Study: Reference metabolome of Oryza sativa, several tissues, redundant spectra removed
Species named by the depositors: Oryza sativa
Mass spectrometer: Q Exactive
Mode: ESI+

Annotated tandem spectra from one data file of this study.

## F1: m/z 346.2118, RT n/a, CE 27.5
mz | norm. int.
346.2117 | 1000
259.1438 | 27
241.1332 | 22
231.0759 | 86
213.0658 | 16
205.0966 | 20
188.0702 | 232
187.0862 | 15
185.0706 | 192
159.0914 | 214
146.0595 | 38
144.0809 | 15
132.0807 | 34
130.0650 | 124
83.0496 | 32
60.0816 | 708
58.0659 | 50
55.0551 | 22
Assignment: Likely formula C19H28N3O3 ([M]+, ion C19H28N3O3+).
Possible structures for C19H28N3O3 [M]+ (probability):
0.15 CC(C)C(C(=O)NC(Cc1c[nH]c2ccccc12)C(=O)O)[N+](C)(C)C (in silico)
0.85 something else
Peaks:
346.2117 = C19H28N3O3+ (precursor)
231.0759 = C12H11N2O3+
188.0702 = C11H10NO2+
185.0706 = C11H9N2O+
159.0914 = C10H11N2+
146.0595 = C9H8NO+
132.0807 = C9H10N+
130.0650 = C9H8N+
83.0496 = C5H7O+
60.0816 = C3H10N+
58.0659 = C3H8N+

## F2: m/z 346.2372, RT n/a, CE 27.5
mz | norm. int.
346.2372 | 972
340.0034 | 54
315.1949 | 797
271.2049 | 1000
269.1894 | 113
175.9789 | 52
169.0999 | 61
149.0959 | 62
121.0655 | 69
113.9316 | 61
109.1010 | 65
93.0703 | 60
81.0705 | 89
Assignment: The ion is C21H32NO3+.
Peaks:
346.2372 = C21H32NO3+ (precursor)
315.1949 = C20H27O3+ loss of CH5N
271.2049 = C19H27O+ loss of C2H5NO2
269.1894 = C19H25O+ loss of C2H7NO2
149.0959 = C10H13O+
121.0655 = C8H9O+
109.1010 = C8H13+
93.0703 = C7H9+
81.0705 = C6H9+

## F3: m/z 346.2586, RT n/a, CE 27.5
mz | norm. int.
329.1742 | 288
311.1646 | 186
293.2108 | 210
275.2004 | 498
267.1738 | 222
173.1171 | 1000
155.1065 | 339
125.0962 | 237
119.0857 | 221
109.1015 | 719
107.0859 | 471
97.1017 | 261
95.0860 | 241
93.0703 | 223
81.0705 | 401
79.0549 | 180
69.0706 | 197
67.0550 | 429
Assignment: Likely formula C18H32O5 ([M+NH4]+, ion C18H36NO5+). Class: Fatty Acyls.
Peaks:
293.2108 = C18H29O3+ loss of 2 H2O + NH3
275.2004 = C18H27O2+ loss of H9NO3
173.1171 = C9H17O3+
155.1065 = C9H15O2+
125.0962 = C8H13O+
119.0857 = C9H11+
109.1015 = C8H13+
107.0859 = C8H11+
97.1017 = C7H13+
95.0860 = C7H11+
93.0703 = C7H9+
81.0705 = C6H9+
79.0549 = C6H7+
69.0706 = C5H9+
67.0550 = C5H7+

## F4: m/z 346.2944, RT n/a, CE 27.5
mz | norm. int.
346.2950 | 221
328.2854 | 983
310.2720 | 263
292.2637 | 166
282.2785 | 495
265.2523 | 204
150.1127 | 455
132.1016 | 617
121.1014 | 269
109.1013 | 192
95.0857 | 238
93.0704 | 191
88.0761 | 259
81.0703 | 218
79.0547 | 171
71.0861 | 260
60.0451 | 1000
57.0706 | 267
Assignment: Likely formula C19H39NO4 ([M+H]+, ion C19H40NO4+).
Possible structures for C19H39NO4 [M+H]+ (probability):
0.24 N-[(2S,3S,4R)-1,3,4-trihydroxyoctadecan-2-yl]formamide, CCCCCCCCCCCCCCC(O)C(O)C(CO)NC=O
0.03 CCCCCCCCCCCCCC(O)C1NC(CO)C(O)C1O
0.73 something else
Peaks:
346.2950 = C19H40NO4+ (precursor)
328.2854 = C19H38NO3+ loss of H2O
292.2637 = C19H34NO+ loss of 3 H2O
282.2785 = C18H36NO+ loss of CH2O2 + H2O
265.2523 = C18H33O+ loss of CH7NO3
150.1127 = C6H16NO3+
132.1016 = C6H14NO2+
121.1014 = C9H13+
109.1013 = C8H13+
95.0857 = C7H11+
93.0704 = C7H9+
88.0761 = C4H10NO+
81.0703 = C6H9+
79.0547 = C6H7+
71.0861 = C5H11+
60.0451 = C2H6NO+
57.0706 = C4H9+

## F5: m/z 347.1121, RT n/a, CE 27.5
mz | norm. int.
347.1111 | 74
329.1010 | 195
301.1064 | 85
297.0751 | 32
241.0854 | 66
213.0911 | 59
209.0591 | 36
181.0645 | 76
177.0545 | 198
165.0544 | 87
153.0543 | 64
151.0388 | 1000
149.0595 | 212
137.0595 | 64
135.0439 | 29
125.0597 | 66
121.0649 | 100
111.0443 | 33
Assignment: Likely formula C18H18O7 ([M+H]+, ion C18H19O7+).
Possible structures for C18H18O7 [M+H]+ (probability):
0.10 COc1cc(C(=O)C(CO)Oc2ccc(C=O)cc2OC)ccc1O (in silico)
0.03 COc1cc(C(=O)C(CO)c2cc(C=O)cc(OC)c2O)ccc1O (in silico)
0.87 something else
Peaks:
347.1111 = C18H19O7+ (precursor)
329.1010 = C18H17O6+ loss of H2O
301.1064 = C17H17O5+ loss of CH2O2
241.0854 = C15H13O3+
213.0911 = C14H13O2+
181.0645 = C13H9O+
177.0545 = C10H9O3+
165.0544 = C9H9O3+
153.0543 = C8H9O3+
151.0388 = C8H7O3+
149.0595 = C9H9O2+
137.0595 = C8H9O2+
125.0597 = C7H9O2+
121.0649 = C8H9O+

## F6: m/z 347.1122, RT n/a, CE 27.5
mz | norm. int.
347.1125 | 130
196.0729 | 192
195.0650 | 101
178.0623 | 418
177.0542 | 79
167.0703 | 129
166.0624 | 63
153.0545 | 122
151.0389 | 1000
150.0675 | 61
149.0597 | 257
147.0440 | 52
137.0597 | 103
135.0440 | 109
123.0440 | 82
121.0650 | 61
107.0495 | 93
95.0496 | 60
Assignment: Likely formula C18H18O7 ([M+H]+, ion C18H19O7+).
Possible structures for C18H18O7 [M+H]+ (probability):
0.16 COc1cc(C(=O)C(CO)Oc2ccc(C=O)cc2OC)ccc1O (in silico)
0.84 something else
Peaks:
347.1125 = C18H19O7+ (precursor)
196.0729 = C10H12O4+•
195.0650 = C10H11O4+
178.0623 = C10H10O3+•
177.0542 = C10H9O3+
167.0703 = C9H11O3+
153.0545 = C8H9O3+
151.0389 = C8H7O3+
149.0597 = C9H9O2+
147.0440 = C9H7O2+
137.0597 = C8H9O2+
135.0440 = C8H7O2+
123.0440 = C7H7O2+
121.0650 = C8H9O+
107.0495 = C7H7O+
95.0496 = C6H7O+

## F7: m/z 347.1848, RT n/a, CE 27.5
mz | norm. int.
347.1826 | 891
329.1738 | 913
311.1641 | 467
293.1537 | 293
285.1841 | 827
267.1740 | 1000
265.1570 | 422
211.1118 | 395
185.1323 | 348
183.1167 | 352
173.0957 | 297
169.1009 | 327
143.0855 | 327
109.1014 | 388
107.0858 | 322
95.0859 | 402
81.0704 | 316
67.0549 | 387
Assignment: Level 3: related to the [M+H-H2O]+ ion of kamebakaurinin, C=C1C(=O)C23C(O)CC4C(C)(C)CCCC4(CO)C2C(O)CC1C3O, with +O -H2 (+13.9793 Da). That gives C20H27O5+. The formula is firmer than the structure.
Peaks:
347.1826 = C20H27O5+ (precursor)
329.1738 = C20H25O4+ loss of H2O
311.1641 = C20H23O3+ loss of 2 H2O
293.1537 = C20H21O2+ loss of 3 H2O
285.1841 = C19H25O2+ loss of CH2O3
267.1740 = C19H23O+ loss of CH4O4
211.1118 = C15H15O+
183.1167 = C14H15+
173.0957 = C12H13O+
169.1009 = C13H13+
143.0855 = C11H11+
109.1014 = C8H13+
107.0858 = C8H11+
95.0859 = C7H11+
81.0704 = C6H9+
67.0549 = C5H7+

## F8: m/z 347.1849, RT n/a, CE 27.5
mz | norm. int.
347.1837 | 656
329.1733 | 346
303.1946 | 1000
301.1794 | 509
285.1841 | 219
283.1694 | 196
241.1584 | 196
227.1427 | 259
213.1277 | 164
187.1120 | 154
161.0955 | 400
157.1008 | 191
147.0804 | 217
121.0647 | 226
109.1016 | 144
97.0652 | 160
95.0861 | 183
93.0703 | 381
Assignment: The ion is C20H27O5+.
Peaks:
347.1837 = C20H27O5+ (precursor)
303.1946 = C19H27O3+ loss of CO2
301.1794 = C19H25O3+ loss of CH2O2
285.1841 = C19H25O2+ loss of CH2O3
283.1694 = C19H23O2+ loss of CH2O2 + H2O
241.1584 = C17H21O+
227.1427 = C16H19O+
213.1277 = C15H17O+
187.1120 = C13H15O+
161.0955 = C11H13O+
157.1008 = C12H13+
147.0804 = C10H11O+
121.0647 = C8H9O+
109.1016 = C8H13+
97.0652 = C6H9O+
95.0861 = C7H11+
93.0703 = C7H9+
